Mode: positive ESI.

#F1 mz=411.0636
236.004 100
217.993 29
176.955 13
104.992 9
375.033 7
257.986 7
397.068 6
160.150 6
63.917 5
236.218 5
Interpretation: Not annotated. tR 6.3 min.

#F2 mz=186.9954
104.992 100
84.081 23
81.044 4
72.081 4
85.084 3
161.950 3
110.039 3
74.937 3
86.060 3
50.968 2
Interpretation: No confident match or formula. tR 5.7 min.

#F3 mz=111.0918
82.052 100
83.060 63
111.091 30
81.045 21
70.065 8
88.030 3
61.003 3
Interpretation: Composition C6H11N2+; not identified further. Estimated probability 1.00. tR 6.5 min.
Annotated peaks: 70.065: C4H8N+ loss of C2H3N; 81.045: C4H5N2+ loss of C2H6; 83.060: C4H7N2+ loss of C2H4; 111.091: precursor

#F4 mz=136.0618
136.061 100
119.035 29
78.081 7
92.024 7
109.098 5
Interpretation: Composition C5H6N5+; not identified further. Estimated probability 1.00. tR 6.0 min.
Annotated peaks: 92.024: C4H2N3+ loss of CH4N2; 119.035: C5H3N4+ loss of NH3; 136.061: precursor

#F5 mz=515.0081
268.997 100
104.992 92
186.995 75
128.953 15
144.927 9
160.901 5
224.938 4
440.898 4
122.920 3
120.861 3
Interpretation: No confident match or formula. tR 5.9 min.

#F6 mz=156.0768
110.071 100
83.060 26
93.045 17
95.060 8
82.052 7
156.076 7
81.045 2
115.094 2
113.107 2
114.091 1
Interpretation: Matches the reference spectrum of histidine. Formula C6H9N3O2, ion [M+H]+, structure NC(Cc1cnc[nH]1)C(=O)O. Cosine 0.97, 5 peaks. tR 6.5 min.
Annotated peaks: 83.060: C4H7N2+ loss of C2H3NO2; 93.045: C5H5N2+ loss of CH5NO2; 95.060: C5H7N2+ loss of CH3NO2; 110.071: C5H8N3+ histidine immonium; 156.076: precursor

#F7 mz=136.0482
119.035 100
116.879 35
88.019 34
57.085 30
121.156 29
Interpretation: No confident match or formula. tR 5.6 min.

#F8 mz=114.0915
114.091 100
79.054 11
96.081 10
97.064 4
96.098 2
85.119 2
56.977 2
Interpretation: Composition C6H12NO+; not identified further. Estimated probability 1.00. tR 5.5 min.
Annotated peaks: 79.054: C6H7+ loss of H2O + NH3; 96.081: C6H10N+ loss of H2O; 97.064: C6H9O+ loss of NH3; 114.091: precursor

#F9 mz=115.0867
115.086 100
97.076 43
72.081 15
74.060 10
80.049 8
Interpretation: C5H11N2O+; most likely C5H10N2O as [M+H]+. No structure assigned. Estimated probability 0.97. tR 5.5 min.
Annotated peaks: 72.081: C4H10N+ loss of HNCO; 74.060: C3H8NO+ loss of C2H3N; 80.049: C5H6N+ loss of H2O + NH3; 97.076: C5H9N2+ loss of H2O; 115.086: precursor

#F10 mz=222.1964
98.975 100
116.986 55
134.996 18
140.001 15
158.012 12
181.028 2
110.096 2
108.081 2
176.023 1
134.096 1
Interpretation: Unknown. tR 5.0 min.

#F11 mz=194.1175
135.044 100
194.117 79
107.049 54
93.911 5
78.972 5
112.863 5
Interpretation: Composition C11H16NO2+; not identified further. Estimated probability 0.99. tR 6.4 min.
Annotated peaks: 107.049: C7H7O+ loss of C4H9NO; 135.044: C8H7O2+ loss of C3H9N; 194.117: precursor

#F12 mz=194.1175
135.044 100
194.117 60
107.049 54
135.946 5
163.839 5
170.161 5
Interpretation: Composition C11H16NO2+; not identified further. Estimated probability 0.99. tR 6.2 min.
Annotated peaks: 107.049: C7H7O+ loss of C4H9NO; 135.044: C8H7O2+ loss of C3H9N; 194.117: precursor

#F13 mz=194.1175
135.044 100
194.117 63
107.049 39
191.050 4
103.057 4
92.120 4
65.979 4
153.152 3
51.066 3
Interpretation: Composition C11H16NO2+; not identified further. Estimated probability 0.99. tR 6.2 min.
Annotated peaks: 107.049: C7H7O+ loss of C4H9NO; 135.044: C8H7O2+ loss of C3H9N; 194.117: precursor

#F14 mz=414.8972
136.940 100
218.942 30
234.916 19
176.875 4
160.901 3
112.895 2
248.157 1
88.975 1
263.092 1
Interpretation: Not annotated. tR 5.2 min.

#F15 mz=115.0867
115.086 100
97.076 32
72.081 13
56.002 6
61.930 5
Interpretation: C5H11N2O+; most likely C5H10N2O as [M+H]+. No structure assigned. Estimated probability 0.90. tR 5.0 min.
Annotated peaks: 72.081: C4H10N+ loss of HNCO; 97.076: C5H9N2+ loss of H2O; 115.086: precursor

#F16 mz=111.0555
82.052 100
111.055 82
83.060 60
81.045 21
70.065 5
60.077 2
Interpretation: C5H7N2O+; most likely C5H6N2O as [M+H]+. No structure assigned. Likely class: Azoles. Estimated probability 0.99. tR 6.5 min.
Annotated peaks: 81.045: C4H5N2+ loss of CH2O; 83.060: C4H7N2+ loss of CO; 111.055: precursor
Structure candidates for C5H6N2O [M+H]+, most likely first: Imidazole-4-acetaldehyde, O=CCc1c[nH]cn1 (0.49); other (0.51)

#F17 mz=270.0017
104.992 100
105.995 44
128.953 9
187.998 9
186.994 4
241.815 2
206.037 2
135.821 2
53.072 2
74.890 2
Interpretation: Not annotated. tR 5.9 min.

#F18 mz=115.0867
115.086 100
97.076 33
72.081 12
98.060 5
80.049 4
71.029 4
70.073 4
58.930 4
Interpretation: C5H11N2O+; most likely C5H10N2O as [M+H]+. No structure assigned. Estimated probability 0.93. tR 5.3 min.
Annotated peaks: 72.081: C4H10N+ loss of HNCO; 80.049: C5H6N+ loss of H2O + NH3; 97.076: C5H9N2+ loss of H2O; 98.060: C5H8NO+ loss of NH3; 115.086: precursor

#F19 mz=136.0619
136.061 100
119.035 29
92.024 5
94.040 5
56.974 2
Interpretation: Composition C5H6N5+; not identified further. Estimated probability 1.00. tR 6.6 min.
Annotated peaks: 92.024: C4H2N3+ loss of CH4N2; 94.040: C4H4N3+ loss of CH2N2; 119.035: C5H3N4+ loss of NH3; 136.061: precursor

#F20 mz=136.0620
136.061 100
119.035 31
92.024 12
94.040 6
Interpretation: Composition C5H6N5+; not identified further. Estimated probability 1.00. tR 5.8 min.
Annotated peaks: 92.024: C4H2N3+ loss of CH4N2; 94.040: C4H4N3+ loss of CH2N2; 119.035: C5H3N4+ loss of NH3; 136.061: precursor

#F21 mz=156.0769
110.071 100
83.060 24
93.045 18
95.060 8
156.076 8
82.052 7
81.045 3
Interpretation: C6H9N3O2, seen as [M+H]+. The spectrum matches histidine, NC(Cc1cnc[nH]1)C(=O)O (MSI level 2). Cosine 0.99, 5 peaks. tR 6.6 min.
Annotated peaks: 83.060: C4H7N2+ loss of C2H3NO2; 93.045: C5H5N2+ loss of CH5NO2; 95.060: C5H7N2+ loss of CH3NO2; 110.071: C5H8N3+ histidine immonium; 156.076: precursor

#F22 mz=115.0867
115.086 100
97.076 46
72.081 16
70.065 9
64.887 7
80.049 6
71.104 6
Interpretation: Unknown. tR 5.2 min.

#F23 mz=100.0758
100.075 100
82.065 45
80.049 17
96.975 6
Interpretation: Composition C5H10NO+; not identified further. Estimated probability 0.99. tR 5.1 min.
Annotated peaks: 82.065: C5H8N+ loss of H2O; 100.075: precursor

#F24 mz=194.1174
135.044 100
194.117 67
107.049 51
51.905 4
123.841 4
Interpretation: Composition C11H16NO2+; not identified further. Estimated probability 0.99. tR 6.3 min.
Annotated peaks: 107.049: C7H7O+ loss of C4H9NO; 135.044: C8H7O2+ loss of C3H9N; 194.117: precursor

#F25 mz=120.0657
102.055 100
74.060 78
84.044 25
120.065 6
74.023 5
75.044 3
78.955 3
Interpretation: Composition C4H10NO3+; not identified further. Estimated probability 1.00. tR 5.6 min.
Annotated peaks: 74.023: C2H4NO2+ loss of C2H6O; 74.060: C3H8NO+ loss of CH2O2; 84.044: C4H6NO+ loss of 2 H2O; 102.055: C4H8NO2+ loss of H2O; 120.065: precursor

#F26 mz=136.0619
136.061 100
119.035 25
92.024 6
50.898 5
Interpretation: Composition C5H6N5+; not identified further. Estimated probability 1.00. tR 5.5 min.
Annotated peaks: 92.024: C4H2N3+ loss of CH4N2; 119.035: C5H3N4+ loss of NH3; 136.061: precursor

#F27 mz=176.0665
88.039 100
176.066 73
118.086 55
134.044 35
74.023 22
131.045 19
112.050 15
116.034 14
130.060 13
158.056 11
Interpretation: C5H10N3O4+; most likely C5H9N3O4 as [M+H]+. No structure assigned. Likely class: Carboxylic acids and derivatives. Estimated probability 1.00. tR 6.4 min.
Annotated peaks: 74.023: C2H4NO2+; 88.039: C3H6NO2+ loss of C2H4N2O2; 112.050: C4H6N3O+ loss of CH2O2 + H2O; 116.034: C4H6NO3+ loss of CH4N2O; 130.060: C4H8N3O2+ loss of CH2O2; 131.045: C4H7N2O3+ loss of CH3NO; 134.044: C4H8NO4+ loss of CH2N2; 158.056: C5H8N3O3+ loss of H2O; 176.066: precursor
Structure candidates for C5H9N3O4 [M+H]+, most likely first: Guanidinosuccinate, N=C(N)NC(CC(=O)O)C(=O)O (0.45); other (0.55)

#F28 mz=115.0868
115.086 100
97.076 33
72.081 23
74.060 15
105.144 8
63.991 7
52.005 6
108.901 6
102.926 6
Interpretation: Composition C5H11N2O+; not identified further. Estimated probability 1.00. tR 5.7 min.
Annotated peaks: 72.081: C4H10N+ loss of HNCO; 74.060: C3H8NO+ loss of C2H3N; 97.076: C5H9N2+ loss of H2O; 115.086: precursor

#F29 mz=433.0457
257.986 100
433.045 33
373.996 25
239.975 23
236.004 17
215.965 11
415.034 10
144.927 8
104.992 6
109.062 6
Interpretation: No annotation. tR 6.3 min.

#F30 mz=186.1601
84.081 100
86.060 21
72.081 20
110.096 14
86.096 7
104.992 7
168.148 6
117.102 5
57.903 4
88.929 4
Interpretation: Composition C9H20N3O+; not identified further. Estimated probability 0.99. tR 5.6 min.
Annotated peaks: 72.081: C4H10N+; 84.081: C5H10N+; 86.060: C4H8NO+; 86.096: C5H12N+; 110.096: C7H12N+ loss of C2H8N2O; 117.102: C5H13N2O+ loss of C4H7N; 168.148: C9H18N3+ loss of H2O

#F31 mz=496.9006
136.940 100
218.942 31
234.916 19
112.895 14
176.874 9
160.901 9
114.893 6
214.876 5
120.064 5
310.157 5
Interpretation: No confident match or formula. tR 5.2 min.

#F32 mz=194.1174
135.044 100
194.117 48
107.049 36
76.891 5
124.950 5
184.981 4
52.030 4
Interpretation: Composition C11H16NO2+; not identified further. Estimated probability 0.98. tR 6.1 min.
Annotated peaks: 107.049: C7H7O+ loss of C4H9NO; 135.044: C8H7O2+ loss of C3H9N; 194.117: precursor

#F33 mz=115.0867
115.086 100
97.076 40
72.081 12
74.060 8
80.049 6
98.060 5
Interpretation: C5H11N2O+; most likely C5H10N2O as [M+H]+. No structure assigned. Estimated probability 0.96. tR 5.1 min.
Annotated peaks: 72.081: C4H10N+ loss of HNCO; 74.060: C3H8NO+ loss of C2H3N; 80.049: C5H6N+ loss of H2O + NH3; 97.076: C5H9N2+ loss of H2O; 98.060: C5H8NO+ loss of NH3; 115.086: precursor

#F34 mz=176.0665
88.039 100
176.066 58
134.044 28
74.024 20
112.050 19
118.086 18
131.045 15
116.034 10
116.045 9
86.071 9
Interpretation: C5H10N3O4+; most likely C5H9N3O4 as [M+H]+. No structure assigned. Estimated probability 1.00. tR 6.4 min.
Annotated peaks: 74.024: C2H4NO2+; 86.071: C3H8N3+ loss of C2H2O4; 88.039: C3H6NO2+ loss of C2H4N2O2; 112.050: C4H6N3O+ loss of CH2O2 + H2O; 116.034: C4H6NO3+ loss of CH4N2O; 116.045: C3H6N3O2+ loss of C2H4O2; 131.045: C4H7N2O3+ loss of CH3NO; 134.044: C4H8NO4+ loss of CH2N2; 176.066: precursor
Structure candidates for C5H9N3O4 [M+H]+, most likely first: Guanidinosuccinate, N=C(N)NC(CC(=O)O)C(=O)O (0.45); other (0.55)

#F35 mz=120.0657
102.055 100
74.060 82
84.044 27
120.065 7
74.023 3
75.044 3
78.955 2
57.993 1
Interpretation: Composition C4H10NO3+; not identified further. Estimated probability 1.00. tR 5.7 min.
Annotated peaks: 74.060: C3H8NO+ loss of CH2O2; 84.044: C4H6NO+ loss of 2 H2O; 102.055: C4H8NO2+ loss of H2O; 120.065: precursor

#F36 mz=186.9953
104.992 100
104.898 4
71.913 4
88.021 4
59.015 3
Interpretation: No confident match or formula. tR 5.0 min.

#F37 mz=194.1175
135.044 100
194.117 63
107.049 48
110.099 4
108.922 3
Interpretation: Composition C11H16NO2+; not identified further. Estimated probability 0.99. tR 6.5 min.
Annotated peaks: 107.049: C7H7O+ loss of C4H9NO; 135.044: C8H7O2+ loss of C3H9N; 194.117: precursor

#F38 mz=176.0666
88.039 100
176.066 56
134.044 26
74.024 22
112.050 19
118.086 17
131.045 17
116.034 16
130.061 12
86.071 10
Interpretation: C5H10N3O4+; most likely C5H9N3O4 as [M+H]+. No structure assigned. Estimated probability 1.00. tR 6.1 min.
Annotated peaks: 74.024: C2H4NO2+; 86.071: C3H8N3+ loss of C2H2O4; 88.039: C3H6NO2+ loss of C2H4N2O2; 112.050: C4H6N3O+ loss of CH2O2 + H2O; 116.034: C4H6NO3+ loss of CH4N2O; 130.061: C4H8N3O2+ loss of CH2O2; 131.045: C4H7N2O3+ loss of CH3NO; 134.044: C4H8NO4+ loss of CH2N2; 176.066: precursor
Structure candidates for C5H9N3O4 [M+H]+, most likely first: Guanidinosuccinate, N=C(N)NC(CC(=O)O)C(=O)O (0.45); other (0.55)

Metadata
Mass spectrometer: Thermo Fusion
Run type: standard
Material: metabolite standards
Method: positive ion mode
Title: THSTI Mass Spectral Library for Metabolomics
